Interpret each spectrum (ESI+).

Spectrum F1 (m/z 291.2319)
Major: 67.0546 [C5H7+],69.0702 [C5H9+],81.0701 [C6H9+],93.0700 [C7H9+ (loss of C12H22O2)],95.0492 [C6H7O+ (loss of C13H24O)],95.0856 [C7H11+ (loss of C12H20O2)],105.0699 [C8H9+ (loss of C11H22O2)],107.0855 [C8H11+ (loss of C11H20O2)],109.0648 [C7H9O+ (loss of C12H22O)],109.1012 [C8H13+ (loss of C11H18O2)],119.0856 [C9H11+ (loss of C10H20O2)],121.1012,123.1168 [C9H15+ (loss of C10H16O2)],133.1012,135.1168,145.1011,147.1169,149.1326 [C11H17+ (loss of C8H14O2)],159.1169,161.1325 [C12H17+ (loss of C7H14O2)],163.1118 [C11H15O+ (loss of C8H16O)],163.1482 [C12H19+ (loss of C7H12O2)],273.1852,273.2214 [C19H29O+ (loss of H2O)],291.2322 [C19H31O2+ precursor]
Minor: 55.0547 [C4H7+],71.0495 [C4H7O+],79.0544 [C6H7+],83.0857 [C6H11+],111.0805 [C7H11O+ (loss of C12H20O)],123.0805 [C8H11O+ (loss of C11H20O)],125.0961 [C8H13O+ (loss of C11H18O)],131.0856,135.0804 [C9H11O+ (loss of C10H20O)],137.1325 [C10H17+ (loss of C9H14O2)],149.0962 [C10H13O+ (loss of C9H18O)]
-> Composition C19H31O2+; not identified further. Confidence 0.99. RT = 4.1 min.
Structure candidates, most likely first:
  CC12CCC3C(CCC4CCCCC43C)C1CC(=O)OC2 as [M+H]+ 24%
  CC1(O)CCC2C(CCC3CCCCC32C)C1CCC(=O)O as [M+H-H2O]+ 3%
  other 73%

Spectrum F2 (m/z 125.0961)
Major: 55.0548 [C4H7+ (loss of C4H6O)],69.0702 [C5H9+ (loss of C3H4O)],79.0544 [C6H7+ (loss of C2H6O)],81.0701 [C6H9+ (loss of C2H4O)],97.1012 [C7H13+ (loss of CO)],107.0855 [C8H11+ (loss of H2O)],125.0961 [C8H13O+ precursor]
Minor: 55.0184 [C3H3O+ (loss of C5H10)],57.0340,67.0546 [C5H7+ (loss of C3H6O)],69.0338 [C4H5O+ (loss of C4H8)],83.0493 [C5H7O+ (loss of C3H6)],83.0857 [C6H11+ (loss of C2H2O)],91.0542 [C7H7+ (loss of CH6O)],95.0856,97.0649,105.0699
-> Composition C8H13O+; not identified further. Confidence 1.00. RT = 4.1 min

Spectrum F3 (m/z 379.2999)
Major: 69.0702 [C5H9+],81.0700 [C6H9+],95.0856 [C7H11+],107.0855 [C8H11+],109.1012 [C8H13+],119.0855 [C9H11+],121.1011,133.1011,145.1012,147.1167,159.1168,268.1819 [C19H24O+•],361.2892 [C27H37+ (loss of H2O)],379.3000 [C27H39O+ precursor]
Minor: 67.0546 [C5H7+],93.0699 [C7H9+],105.0699 [C8H9+],123.1169 [C9H15+],131.0855,143.0855 [C11H11+],157.1012 [C12H13+],161.1323 [C12H17+],171.1169 [C13H15+],173.1325 [C13H17+],183.1163 [C14H15+ (loss of C13H24O)],185.1324 [C14H17+ (loss of C13H22O)],195.1169 [C15H15+ (loss of C12H24O)],197.1324 [C15H17+ (loss of C12H22O)],199.1479 [C15H19+ (loss of C12H20O)],201.1637 [C15H21+ (loss of C12H18O)],207.1170 [C16H15+ (loss of C11H24O)],209.1330 [C16H17+ (loss of C11H22O)],223.1484 [C17H19+ (loss of C10H20O)],251.1799 [C19H23+ (loss of C8H16O)],267.1742 [C19H23O+ (loss of C8H16)],269.1900 [C19H25O+ (loss of C8H14)]
-> Composition C27H39O+; not identified further. Likely class: Steroids and steroid derivatives. Confidence 1.00. RT = 4.0 min

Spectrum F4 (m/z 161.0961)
Major: 105.0699 [C8H9+ (loss of C3H4O)],133.1012,161.0961 [C11H13O+ precursor]
Minor: 55.0184 [C3H3O+ (loss of C8H10)],55.0547,67.0546 [C5H7+ (loss of C6H6O)],69.0339,79.0545 [C6H7+ (loss of C5H6O)],81.0337 [C5H5O+ (loss of C6H8)],81.0701,91.0543 [C7H7+ (loss of C4H6O)],93.0699 [C7H9+ (loss of C4H4O)],95.0492,107.0492 [C7H7O+ (loss of C4H6)],115.0542 [C9H7+ (loss of C2H6O)],117.0698 [C9H9+ (loss of C2H4O)],119.0492 [C8H7O+ (loss of C3H6)],119.0856 [C9H11+ (loss of C2H2O)],121.0649 [C8H9O+ (loss of C3H4)],128.0621 [C10H8+•],131.0856,132.0571,133.0648 [C9H9O+ (loss of C2H4)],143.0856 [C11H11+ (loss of H2O)],146.0726 [C10H10O+•],159.0804
-> Composition C11H13O+; not identified further. Confidence 1.00. RT = 4.1 min

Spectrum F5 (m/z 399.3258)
Major: 67.0547 [C5H7+],69.0703 [C5H9+],81.0701 [C6H9+],83.0858 [C6H11+],93.0700 [C7H9+],95.0492 [C6H7O+],95.0856 [C7H11+],105.0699 [C8H9+],107.0856 [C8H11+],109.1013 [C8H13+],113.0961 [C7H13O+],119.0855 [C9H11+],121.1012,123.1168 [C9H15+],133.1012,135.1168,145.1011,147.1168,149.1328 [C11H17+],157.1013 [C12H13+],159.1171,171.1165 [C13H15+],173.0962 [C12H13O+],175.1118 [C12H15O+],185.1326 [C14H17+],199.1483 [C15H19+],253.1952 [C19H25+ (loss of C8H18O2)],269.1902 [C19H25O+ (loss of C8H18O)],270.1981 [C19H26O+•],271.2058 [C19H27O+ (loss of C8H16O)],287.2007 [C19H27O2+ (loss of C8H16)],337.2709,363.3051 [C27H39+ (loss of 2 H2O)],381.2750,381.3172,399.3271 [C27H43O2+ precursor]
-> Composition C27H43O2+; not identified further. Likely class: Steroids and steroid derivatives. Confidence 1.00. RT = 3.9 min.
Structure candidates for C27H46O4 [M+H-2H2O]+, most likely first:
  CC(CCCC(C)(C)O)C1CCC2C3CC(=O)C4(O)CC(O)CCC4(C)C3CCC12C 6%
  CC(CCCC(C)(C)O)C1CCC2C3CC(=O)C4C(O)C(O)CCC4(C)C3CCC12C 5%
  other 89%

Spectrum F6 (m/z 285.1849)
Major: 133.1012,267.1744 [C19H23O+ (loss of H2O)],285.1851 [C19H25O2+ precursor]
Minor: 81.0701 [C6H9+],91.0542 [C7H7+ (loss of C12H18O2)],93.0699 [C7H9+ (loss of C12H16O2)],95.0856,105.0700 [C8H9+ (loss of C11H16O2)],107.0856 [C8H11+ (loss of C11H14O2)],119.0855,123.0804,131.0855,143.0855 [C11H11+ (loss of C8H14O2)],145.1012,147.1168,157.1012,159.0805,159.1168,161.0961 [C11H13O+ (loss of C8H12O)],169.1013,171.1166,173.0960 [C12H13O+ (loss of C7H12O)],179.1064,183.1169 [C14H15+ (loss of C5H10O2)],185.1325,187.1118,191.1065,193.1010,197.1327,207.1169,209.1328,225.1281 [C16H17O+ (loss of C3H8O)],225.1633,239.1795 [C18H23+ (loss of CH2O2)],249.1640 [C19H21+ (loss of 2 H2O)],257.1898
-> Composition C19H25O2+; not identified further. Confidence 1.00. RT = 4.2 min

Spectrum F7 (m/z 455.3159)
Major: 69.0702 [C5H9+],81.0700 [C6H9+],83.0857 [C6H11+],93.0700 [C7H9+],95.0856 [C7H11+],99.0804,105.0699 [C8H9+],107.0856 [C8H11+],109.0649 [C7H9O+],109.1012 [C8H13+],111.0805 [C7H11O+],119.0857 [C9H11+],121.1012,123.0805 [C8H11O+],123.1167 [C9H15+],133.1012,135.1167,137.1325,145.1011,147.1167,151.1118 [C10H15O+],153.1273,157.1013 [C12H13+],159.1169,161.0962 [C11H13O+],161.1325 [C12H17+],173.0963 [C12H13O+],173.1326 [C13H17+],191.1065,267.1747,283.1685,285.1852,287.2002 [C19H27O2+ (loss of C10H16O2)],419.2964,437.3097,455.3206 [C29H43O4+ precursor]
-> Level 3: related to the [M+H-H2O]+ ion of enoxolone, CC1(C(=O)O)CCC2(C)CCC3(C)C(=CC(=O)C4C5(C)CCC(O)C(C)(C)C5CCC43C)C2C1, with +O -CH2 (+1.9793 Da). That gives C29H43O4+. The formula is firmer than the structure. RT = 3.9 min

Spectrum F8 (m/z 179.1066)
Major: 81.0336 [C5H5O+ (loss of C6H10O)],105.0698 [C8H9+ (loss of C3H6O2)],109.0283 [C6H5O2+ (loss of C5H10)],123.0439 [C7H7O2+ (loss of C4H8)],133.1010,179.1064 [C11H15O2+ precursor]
Minor: 55.0183,55.0547,67.0545 [C5H7+ (loss of C6H8O2)],69.0702 [C5H9+ (loss of C6H6O2)],79.0544 [C6H7+ (loss of C5H8O2)],81.0700 [C6H9+ (loss of C5H6O2)],83.0492,91.0542 [C7H7+ (loss of C4H8O2)],93.0698 [C7H9+ (loss of C4H6O2)],95.0491 [C6H7O+ (loss of C5H8O)],95.0854 [C7H11+ (loss of C4H4O2)],97.0283,107.0490 [C7H7O+ (loss of C4H8O)],107.0854 [C8H11+ (loss of C3H4O2)],109.0645,109.1011,110.0361,111.0439,119.0854 [C9H11+ (loss of C2H4O2)],123.0802,128.0618,131.0854,133.0647,135.0438 [C8H7O2+ (loss of C3H8)],143.0854,151.1116 [C10H15O+ (loss of CO)],161.0960 [C11H13O+ (loss of H2O)]
-> Composition C11H15O2+; not identified further. Confidence 0.99. RT = 4.1 min

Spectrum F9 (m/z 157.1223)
Major: 55.0548 [C4H7+ (loss of C5H10O2)],69.0703 [C5H9+ (loss of C4H8O2)],71.0495 [C4H7O+ (loss of C5H10O)],83.0857 [C6H11+ (loss of C3H6O2)],87.0806 [C5H11O+ (loss of C4H6O)],95.0856 [C7H11+ (loss of C2H6O2)],97.1012 [C7H13+ (loss of C2H4O2)],111.1168 [C8H15+ (loss of CH2O2)],121.1012,125.0961 [C8H13O+ (loss of CH4O)],139.1118 [C9H15O+ (loss of H2O)],142.0778
Minor: 55.0184,57.0704 [C4H9+ (loss of C5H8O2)],59.0496,67.0546 [C5H7+ (loss of C4H10O2)],69.0339 [C4H5O+ (loss of C5H12O)],79.0545 [C6H7+ (loss of C3H10O2)],81.0701 [C6H9+ (loss of C3H8O2)],83.0493 [C5H7O+ (loss of C4H10O)],93.0699 [C7H9+ (loss of C2H8O2)],97.0649 [C6H9O+ (loss of C3H8O)],105.0698,107.0855 [C8H11+ (loss of CH6O2)],111.0805,129.0699,157.1215 [C9H17O2+ precursor]
-> C9H17O2+; most likely C9H16O2 as [M+H]+. No structure assigned. Confidence 0.87. RT = 4.1 min.
Structure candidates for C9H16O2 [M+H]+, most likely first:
  Delta-nonalactone, CCCCC1CCCC(=O)O1 10%
  Allyl hexanoate, C=CCOC(=O)CCCCC 8%
  Hept-trans-2-en-1-yl acetate, CCCCC=CCOC(C)=O 6%
  8-ethyloxocan-2-one, CCC1CCCCCC(=O)O1 6%
  -Nonanolactone, CCCCCC1CCC(=O)O1 5%
  other 65%

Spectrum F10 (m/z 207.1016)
Major: 81.0337 [C5H5O+ (loss of C7H10O2)],105.0699 [C8H9+ (loss of C4H6O3)],109.0284 [C6H5O2+ (loss of C6H10O)],125.0233 [C6H5O3+ (loss of C6H10)],133.1011,151.0390 [C8H7O3+ (loss of C4H8)],161.0961 [C11H13O+ (loss of CH2O2)],207.1015 [C12H15O3+ precursor]
Minor: 67.0546 [C5H7+ (loss of C7H8O3)],69.0702 [C5H9+ (loss of C7H6O3)],79.0544 [C6H7+ (loss of C6H8O3)],81.0700 [C6H9+ (loss of C6H6O3)],83.0493,91.0543 [C7H7+ (loss of C5H8O3)],93.0699 [C7H9+ (loss of C5H6O3)],95.0492 [C6H7O+ (loss of C6H8O2)],95.0855 [C7H11+ (loss of C5H4O3)],97.0284,97.0648 [C6H9O+ (loss of C6H6O2)],107.0491,107.0855 [C8H11+ (loss of C4H4O3)],109.1012,111.0440 [C6H7O2+ (loss of C6H8O)],117.0699,119.0855 [C9H11+ (loss of C3H4O3)],121.0648,123.0440 [C7H7O2+ (loss of C5H8O)],128.0620,131.0854,133.0648,135.0802,143.0855 [C11H11+ (loss of CH2O2 + H2O)],151.1117 [C10H15O+ (loss of C2O2)],177.0909,179.1066 [C11H15O2+ (loss of CO)],189.0909 [C12H13O2+ (loss of H2O)]
-> Composition C12H15O3+; not identified further. Confidence 1.00. RT = 4.1 min

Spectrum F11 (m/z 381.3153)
Major: 69.0702 [C5H9+],81.0700 [C6H9+],95.0856 [C7H11+],109.1012 [C8H13+],253.1950 [C19H25+ (loss of C8H16O)],268.1824 [C19H24O+•],269.1901 [C19H25O+ (loss of C8H16)],270.1978 [C19H26O+•],271.2058 [C19H27O+ (loss of C8H14)],363.3050 [C27H39+ (loss of H2O)],381.3154 [C27H41O+ precursor]
Minor: 67.0547 [C5H7+],93.0699 [C7H9+],105.0699 [C8H9+],107.0856 [C8H11+],119.0856 [C9H11+],121.1012,131.0855,133.1012,135.1169,145.1010,147.1167,149.1326 [C11H17+],157.1013 [C12H13+],159.1169,171.1168 [C13H15+],173.0962 [C12H13O+],175.1118 [C12H15O+],185.1325 [C14H17+ (loss of C13H24O)],197.1329 [C15H17+ (loss of C12H24O)],199.1478 [C15H19+ (loss of C12H22O)],209.1326 [C16H17+ (loss of C11H24O)],211.1482 [C16H19+ (loss of C11H22O)],213.1639 [C16H21+ (loss of C11H20O)],251.1796 [C19H23+ (loss of C8H18O)],252.1873 [C19H24+•]
-> Composition C27H41O+; not identified further. Likely class: Steroids and steroid derivatives. Confidence 1.00. Co-elutes with F5, which gives this ion as a fragment: possibly formed in the source. RT = 3.9 min

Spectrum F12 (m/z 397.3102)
Major: 67.0546 [C5H7+],69.0702 [C5H9+],81.0701 [C6H9+],85.0649 [C5H9O+],93.0699 [C7H9+],95.0856 [C7H11+],105.0699 [C8H9+],107.0855 [C8H11+],109.1012 [C8H13+],113.0961 [C7H13O+],119.0855 [C9H11+],121.1010,131.0855,133.1012,135.1166,145.1011,147.1167,149.1325 [C11H17+],157.1012 [C12H13+],159.1168,161.0963 [C11H13O+],161.1325 [C12H17+],171.1166 [C13H15+],173.0960 [C12H13O+],173.1323 [C13H17+],185.1324 [C14H17+],187.1479 [C14H19+],191.1068 [C12H15O2+],197.1324 [C15H17+],271.1688 [C18H23O2+ (loss of C9H18)],285.1851 [C19H25O2+ (loss of C8H16)],323.2002,361.2521,379.2620,379.3013,397.3119 [C27H41O2+ precursor]
-> Composition C27H41O2+; not identified further. Likely class: Steroids and steroid derivatives. Confidence 1.00. RT = 4.2 min

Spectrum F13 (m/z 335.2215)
Major: 81.0701 [C6H9+],85.0650 [C5H9O+],93.0700 [C7H9+],95.0491 [C6H7O+],95.0856 [C7H11+],99.0441 [C5H7O2+],101.0599 [C5H9O2+],105.0699 [C8H9+],107.0855 [C8H11+],109.0648 [C7H9O+],109.1013 [C8H13+],111.0805 [C7H11O+],119.0855 [C9H11+],121.0649 [C8H9O+],121.1012,123.0804 [C8H11O+],125.0961 [C8H13O+],131.0855,133.1012,135.0803 [C9H11O+],135.1169,137.0960 [C9H13O+ (loss of C11H18O3)],145.1012,147.1169,149.0961 [C10H13O+ (loss of C10H18O3)],151.1117 [C10H15O+ (loss of C10H16O3)],157.1011 [C12H13+ (loss of C8H18O4)],159.1171,161.0962 [C11H13O+ (loss of C9H18O3)],161.1325 [C12H17+ (loss of C8H14O4)],173.1324 [C13H17+ (loss of C7H14O4)],189.1272 [C13H17O+ (loss of C7H14O3)],207.1375 [C13H19O2+ (loss of C7H12O2)],299.2005 [C20H27O2+ (loss of 2 H2O)],317.2119 [C20H29O3+ (loss of H2O)],335.2231 [C20H31O4+ precursor]
-> Composition C20H31O4+; not identified further. Confidence 1.00. RT = 4.0 min

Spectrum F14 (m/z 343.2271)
Major: 81.0701 [C6H9+],83.0493 [C5H7O+],184.1696,227.1431 [C16H19O+ (loss of C6H12O2)],245.1537 [C16H21O2+ (loss of C6H10O)],259.1696 [C17H23O2+ (loss of C5H8O)],269.1538 [C18H21O2+ (loss of C4H10O)],287.1640 [C18H23O3+ (loss of C4H8)],325.2166 [C22H29O2+ (loss of H2O)],343.2268 [C22H31O3+ precursor]
Minor: 55.0547 [C4H7+],93.0699 [C7H9+],95.0856 [C7H11+],105.0700 [C8H9+],107.0856 [C8H11+],109.1012 [C8H13+],119.0855 [C9H11+],121.1011,131.0856,133.1012,135.0805 [C9H11O+],145.1013,147.1168,149.0962 [C10H13O+ (loss of C12H18O2)],157.1013 [C12H13+ (loss of C10H18O3)],159.1169,161.0961 [C11H13O+ (loss of C11H18O2)],163.1117 [C11H15O+ (loss of C11H16O2)],171.1167 [C13H15+ (loss of C9H16O3)],173.0959 [C12H13O+ (loss of C10H18O2)],173.1325 [C13H17+ (loss of C9H14O3)],175.1116 [C12H15O+ (loss of C10H16O2)],183.1167 [C14H15+ (loss of C8H16O3)],189.1276 [C13H17O+ (loss of C9H14O2)],241.1587 [C17H21O+ (loss of C5H10O2)],307.2058 [C22H27O+ (loss of 2 H2O)]
-> Composition C22H31O3+; not identified further. Confidence 0.96. RT = 4.2 min

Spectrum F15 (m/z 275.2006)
Major: 81.0700 [C6H9+ (loss of C12H18O2)],91.0542 [C7H7+ (loss of C11H20O2)],93.0699 [C7H9+ (loss of C11H18O2)],95.0855 [C7H11+ (loss of C11H16O2)],105.0699 [C8H9+ (loss of C10H18O2)],119.0855 [C9H11+ (loss of C9H16O2)],133.1011,145.1011,147.1168,159.1169,161.1324 [C12H17+ (loss of C6H10O2)],275.2006 [C18H27O2+ precursor]
Minor: 67.0546 [C5H7+],69.0702 [C5H9+],79.0544 [C6H7+ (loss of C12H20O2)],107.0855 [C8H11+ (loss of C10H16O2)],109.0648 [C7H9O+ (loss of C11H18O)],109.1012 [C8H13+ (loss of C10H14O2)],117.0699 [C9H9+ (loss of C9H18O2)],121.0648 [C8H9O+ (loss of C10H18O)],121.1011,131.0855,135.0804 [C9H11O+ (loss of C9H16O)],135.1167,149.0962 [C10H13O+ (loss of C8H14O)],157.1011 [C12H13+ (loss of C6H14O2)],163.1117 [C11H15O+ (loss of C7H12O)],171.1168 [C13H15+ (loss of C5H12O2)],173.1325 [C13H17+ (loss of C5H10O2)],175.1119 [C12H15O+ (loss of C6H12O)],189.1273 [C13H17O+ (loss of C5H10O)],197.1326 [C15H17+ (loss of C3H10O2)],215.1434 [C15H19O+ (loss of C3H8O)],239.1794 [C18H23+ (loss of 2 H2O)],257.1538,257.1898 [C18H25O+ (loss of H2O)]
-> Composition C18H27O2+; not identified further. Likely class: Fatty Acyls. Confidence 1.00. RT = 4.0 min

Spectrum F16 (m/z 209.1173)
Major: 67.0546 [C5H7+ (loss of C7H10O3)],79.0544 [C6H7+ (loss of C6H10O3)],81.0701 [C6H9+ (loss of C6H8O3)],83.0493 [C5H7O+ (loss of C7H10O2)],93.0699 [C7H9+ (loss of C5H8O3)],95.0492 [C6H7O+ (loss of C6H10O2)],95.0856 [C7H11+ (loss of C5H6O3)],97.0649 [C6H9O+ (loss of C6H8O2)],99.0440 [C5H7O2+ (loss of C7H10O)],105.0698 [C8H9+ (loss of C4H8O3)],107.0855 [C8H11+ (loss of C4H6O3)],109.0648 [C7H9O+ (loss of C5H8O2)],109.1013 [C8H13+ (loss of C4H4O3)],111.0441 [C6H7O2+ (loss of C6H10O)],111.0804 [C7H11O+ (loss of C5H6O2)],119.0856 [C9H11+ (loss of C3H6O3)],121.1012,123.0804 [C8H11O+ (loss of C4H6O2)],125.0597 [C7H9O2+ (loss of C5H8O)],129.0547 [C6H9O3+ (loss of C6H8)],131.0855,133.1011,135.0805 [C9H11O+ (loss of C3H6O2)],135.1168,145.1011,149.0961 [C10H13O+ (loss of C2H4O2)],149.1325,151.1117 [C10H15O+ (loss of C2H2O2)],163.1117 [C11H15O+ (loss of CH2O2)],181.1221 [C11H17O2+ (loss of CO)],191.1066 [C12H15O2+ (loss of H2O)],191.1429,194.1089,209.1164 [C12H17O3+ precursor]
Minor: 91.0541 [C7H7+ (loss of C5H10O3)],173.0961 [C12H13O+ (loss of 2 H2O)]
-> Composition C12H17O3+; not identified further. Confidence 1.00. RT = 4.2 min

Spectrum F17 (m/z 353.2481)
Major: 105.0699 [C8H9+],159.1169,173.1324 [C13H17+ (loss of C11H16O2)],335.2372 [C24H31O+ (loss of H2O)],353.2480 [C24H33O2+ precursor]
Minor: 67.0545 [C5H7+],79.0544 [C6H7+],81.0700 [C6H9+],93.0699 [C7H9+],95.0856 [C7H11+],107.0855 [C8H11+],109.1012 [C8H13+],119.0855 [C9H11+],121.1011,131.0856,133.1011,143.0854 [C11H11+],145.1012,147.1168,149.1324 [C11H17+],157.1012 [C12H13+ (loss of C12H20O2)],161.0960 [C11H13O+ (loss of C13H20O)],161.1324 [C12H17+ (loss of C12H16O2)],163.1118 [C11H15O+ (loss of C13H18O)],169.1008 [C13H13+ (loss of C11H20O2)],171.1167 [C13H15+ (loss of C11H18O2)],173.0963 [C12H13O+ (loss of C12H20O)],175.1118 [C12H15O+ (loss of C12H18O)],175.1480 [C13H19+ (loss of C11H14O2)],185.1324 [C14H17+ (loss of C10H16O2)],187.1117 [C13H15O+ (loss of C11H18O)],191.1066 [C12H15O2+ (loss of C12H18)],197.1320 [C15H17+ (loss of C9H16O2)],199.1484 [C15H19+ (loss of C9H14O2)],201.1637 [C15H21+ (loss of C9H12O2)],317.2267 [C24H29+ (loss of 2 H2O)]
-> Composition C24H33O2+; not identified further. Likely class: Steroids and steroid derivatives. Confidence 0.99. RT = 4.1 min

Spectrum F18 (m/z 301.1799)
Major: 133.1012,265.1589 [C19H21O+ (loss of 2 H2O)],283.1694 [C19H23O2+ (loss of H2O)],301.1801 [C19H25O3+ precursor]
Minor: 81.0700 [C6H9+],93.0699 [C7H9+],95.0855 [C7H11+],105.0699 [C8H9+ (loss of C11H16O3)],107.0855 [C8H11+ (loss of C11H14O3)],119.0855 [C9H11+ (loss of C10H14O3)],121.0649 [C8H9O+ (loss of C11H16O2)],121.1011,131.0855,143.0856 [C11H11+ (loss of C8H14O3)],145.1012,147.1169,149.0960 [C10H13O+ (loss of C9H12O2)],157.1012 [C12H13+ (loss of C7H12O3)],159.0807 [C11H11O+ (loss of C8H14O2)],159.1170,161.0962 [C11H13O+ (loss of C8H12O2)],169.1012 [C13H13+ (loss of C6H12O3)],173.0961 [C12H13O+ (loss of C7H12O2)],173.1324 [C13H17+ (loss of C6H8O3)],175.1115 [C12H15O+ (loss of C7H10O2)],185.1322 [C14H17+ (loss of C5H8O3)],191.1065 [C12H15O2+ (loss of C7H10O)],195.1168 [C15H15+ (loss of C4H10O3)],197.1324 [C15H17+ (loss of C4H8O3)],209.1325 [C16H17+ (loss of C3H8O3)],223.1478 [C17H19+ (loss of C2H6O3)],237.1637 [C18H21+ (loss of CH2O2 + H2O)],241.1590 [C17H21O+ (loss of C2H4O2)],247.1482 [C19H19+ (loss of 3 H2O)],255.1743 [C18H23O+ (loss of CH2O2)],283.2052
-> Composition C19H25O3+; not identified further. Confidence 1.00. RT = 4.2 min

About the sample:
Source given for the study: environmental samples
Mass spectrometer: Q Exactive
Preparation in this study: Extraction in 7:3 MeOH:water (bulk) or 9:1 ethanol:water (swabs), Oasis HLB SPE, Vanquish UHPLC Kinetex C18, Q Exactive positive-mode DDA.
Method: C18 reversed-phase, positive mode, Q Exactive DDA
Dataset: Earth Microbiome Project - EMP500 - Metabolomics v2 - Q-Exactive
